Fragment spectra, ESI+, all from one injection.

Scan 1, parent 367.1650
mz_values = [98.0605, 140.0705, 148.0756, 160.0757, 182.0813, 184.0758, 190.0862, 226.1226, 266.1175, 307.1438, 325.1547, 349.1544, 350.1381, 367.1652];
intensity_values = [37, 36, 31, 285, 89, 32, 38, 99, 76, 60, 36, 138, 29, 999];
ann = ["C5H8NO+", "C7H10NO2+", "C9H10NO+", "C10H10NO+", "C9H12NO3+", "C12H10NO+", "C11H12NO2+", "C15H16NO+", "C17H16NO2+", "", "C19H21N2O3+ (C2H2O lost)", "", "", "precursor"]
Annotation: Likely formula C21H22N2O4 ([M+H]+, ion C21H23N2O4+). Observed at 12.3 min.
Chance of each structure for C21H22N2O4 [M+H]+: Speradine a, CC(=O)C1=C(O)C2C3C4C(=O)N(C)c5cccc(c54)CC3C(C)(C)N2C1=O 23%; other 77%

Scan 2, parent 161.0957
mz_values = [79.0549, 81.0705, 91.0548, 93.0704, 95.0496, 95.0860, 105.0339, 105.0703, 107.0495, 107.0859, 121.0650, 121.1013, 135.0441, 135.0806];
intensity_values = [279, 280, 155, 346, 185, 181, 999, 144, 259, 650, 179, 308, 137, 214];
ann = ["C6H7+ (C5H6O lost)", "C6H9+ (C5H4O lost)", "C7H7+ (C4H6O lost)", "C7H9+ (C4H4O lost)", "C6H7O+ (C5H6 lost)", "C7H11+ (C4H2O lost)", "C7H5O+ (C4H8 lost)", "C8H9+ (C3H4O lost)", "C7H7O+ (C4H6 lost)", "C8H11+ (C3H2O lost)", "C8H9O+ (C3H4 lost)", "", "", "C9H11O+ (C2H2 lost)"]
Annotation: The ion is C11H13O+. Observed at 12.2 min.

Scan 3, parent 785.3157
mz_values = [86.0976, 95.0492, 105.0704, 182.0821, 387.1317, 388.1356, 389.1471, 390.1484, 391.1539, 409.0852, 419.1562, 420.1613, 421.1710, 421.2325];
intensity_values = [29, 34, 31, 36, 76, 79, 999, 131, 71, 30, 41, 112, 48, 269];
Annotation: No annotation. Observed at 12.3 min.

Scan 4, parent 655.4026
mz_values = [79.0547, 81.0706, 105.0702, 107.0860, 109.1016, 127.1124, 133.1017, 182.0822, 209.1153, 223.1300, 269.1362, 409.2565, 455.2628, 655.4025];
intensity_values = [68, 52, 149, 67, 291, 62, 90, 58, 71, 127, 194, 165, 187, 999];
ann = ["C6H7+", "C6H9+", "C8H9+", "C8H11+", "C8H13+", "C8H15O+", "C10H13+", "", "C10H18NaO3+", "", "C12H22NaO5+", "C21H38NaO6+", "C22H40NaO8+", "precursor"]
Annotation: Likely formula C33H60O11 ([M+Na]+, ion C33H60NaO11+). Class: Fatty Acyls. Observed at 12.9 min.

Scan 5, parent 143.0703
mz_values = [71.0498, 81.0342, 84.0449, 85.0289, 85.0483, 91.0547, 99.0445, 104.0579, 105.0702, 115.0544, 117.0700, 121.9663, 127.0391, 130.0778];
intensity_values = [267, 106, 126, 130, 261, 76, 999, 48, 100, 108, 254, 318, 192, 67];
ann = ["C4H7O+ (C3H4O2 lost)", "C5H5O+ (C2H6O2 lost)", "", "C4H5O2+ (C3H6O lost)", "", "", "C5H7O2+ (C2H4O lost)", "", "", "", "", "", "C6H7O3+ (CH4 lost)", ""]
Annotation: The ion is C7H11O3+. Observed at 12.6 min.

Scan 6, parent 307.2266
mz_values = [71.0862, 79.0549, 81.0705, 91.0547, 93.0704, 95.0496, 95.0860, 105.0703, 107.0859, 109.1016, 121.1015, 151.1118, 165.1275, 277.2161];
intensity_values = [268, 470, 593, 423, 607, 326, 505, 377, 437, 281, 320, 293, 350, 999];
ann = ["C5H11+", "C6H7+", "C6H9+", "C7H7+", "C7H9+", "C6H7O+", "C7H11+", "C8H9+", "C8H11+", "C8H13+", "C9H13+", "C10H15O+", "C11H17O+", "C18H29O2+ (CH2O lost)"]
Annotation: The ion is C19H31O3+. Observed at 12.9 min.

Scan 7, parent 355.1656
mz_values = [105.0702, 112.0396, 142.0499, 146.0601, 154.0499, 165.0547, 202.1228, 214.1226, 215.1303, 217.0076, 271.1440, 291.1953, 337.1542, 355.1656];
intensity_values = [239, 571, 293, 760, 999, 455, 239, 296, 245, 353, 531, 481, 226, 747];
ann = ["C8H9+", "C5H6NO2+", "C6H8NO3+", "C9H8NO+", "C7H8NO3+", "C9H9O3+", "C13H16NO+", "C14H16NO+", "C14H17NO+•", "", "C16H19N2O2+ (C4H4O2 lost)", "", "", "precursor"]
Annotation: Ion formula probably C20H23N2O4+. Observed at 13.0 min.

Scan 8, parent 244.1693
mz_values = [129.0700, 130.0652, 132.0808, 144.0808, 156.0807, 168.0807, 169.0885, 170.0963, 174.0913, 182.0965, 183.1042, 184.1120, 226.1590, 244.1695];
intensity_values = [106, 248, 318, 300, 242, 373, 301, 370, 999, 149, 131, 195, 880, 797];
ann = ["C10H9+", "C9H8N+", "C9H10N+", "C10H10N+", "C11H10N+ (C5H12O lost)", "", "C12H11N+•", "C12H12N+ (C4H10O lost)", "C11H12NO+ (C5H10 lost)", "C13H12N+ (C3H10O lost)", "C13H13N+•", "C13H14N+ (C3H8O lost)", "C16H20N+ (H2O lost)", "precursor"]
Annotation: Likely formula C16H21NO ([M+H]+, ion C16H22NO+). Observed at 13.2 min.

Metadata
Organism listed for the study: Streptomyces
Mass spectrometer: Q Exactive
Study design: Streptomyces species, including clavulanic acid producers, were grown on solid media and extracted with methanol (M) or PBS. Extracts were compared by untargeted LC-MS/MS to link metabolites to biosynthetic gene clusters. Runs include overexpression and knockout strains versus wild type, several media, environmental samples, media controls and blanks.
Sample: genotype: wild type; extract: methanol
Title: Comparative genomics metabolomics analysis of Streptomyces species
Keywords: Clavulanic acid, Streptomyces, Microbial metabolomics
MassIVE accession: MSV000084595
